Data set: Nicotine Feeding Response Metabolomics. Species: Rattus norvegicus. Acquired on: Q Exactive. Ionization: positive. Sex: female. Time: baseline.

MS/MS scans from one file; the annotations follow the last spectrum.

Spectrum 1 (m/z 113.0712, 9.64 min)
strong (>30%): 58.066 [C3H8N+ loss of C2HNO] 69.045 [C3H5N2+ loss of C2H4O] 113.071 [C5H9N2O+ precursor]
medium (5-30%): 72.081
weak (<5%): 55.055 59.061 59.069 60.045 [C2H6NO+ loss of C3H3N] 70.048 70.065 [C4H8N+ loss of HNCO] 73.076 83.061 [C4H7N2+ loss of CH2O] 95.060 96.081
Spectrum 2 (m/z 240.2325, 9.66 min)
strong (>30%): 69.070 [C5H9+] 97.101 [C7H13+] 198.222 [C13H28N+ loss of C2H2O] 240.232 [C15H30NO+ precursor]
medium (5-30%): 55.055 [C4H7+] 57.070 [C4H9+] 60.045 [C2H6NO+] 71.086 [C5H11+] 83.086 [C6H11+] 90.977 111.117 [C8H15+] 125.133 [C9H17+] 181.195 [C13H25+ loss of C2H5NO] 199.226
Spectrum 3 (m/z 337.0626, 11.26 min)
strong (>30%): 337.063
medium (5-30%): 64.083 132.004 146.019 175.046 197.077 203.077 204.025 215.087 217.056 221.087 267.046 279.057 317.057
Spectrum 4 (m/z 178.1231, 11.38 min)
strong (>30%): 119.049 [C8H7O+ loss of C3H9N] 178.123 [C11H16NO+ precursor]
medium (5-30%): 56.050 [C3H6N+] 58.066 [C3H8N+] 88.022 91.054 [C7H7+ loss of C4H9NO] 102.055 113.964 120.053 121.065 [C8H9O+ loss of C3H7N] 131.975 137.096 [C9H13O+ loss of C2H3N] 149.985
weak (<5%): 95.086 [C7H11+ loss of C4H5NO]
Spectrum 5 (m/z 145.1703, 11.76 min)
strong (>30%): 100.112 [C6H14N+ loss of C2H7N]
medium (5-30%): 84.960 86.956 101.116 118.035 118.065 121.966 122.020 123.965 128.020
weak (<5%): 62.930 85.963 103.956 118.968

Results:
1 (113.0712): Likely formula C5H8N2O ([M+H]+, ion C5H9N2O+).
Structure candidates for C5H8N2O [M+H]+, most likely first: OCCn1ccnc1 (24%); other (76%)
2 (240.2325): The ion is C15H30NO+.
3 (337.0626): Not annotated.
4 (178.1231): The ion is C11H16NO+.
5 (145.1703): Likely formula C8H20N2 ([M+H]+, ion C8H21N2+). Class: Organonitrogen compounds.
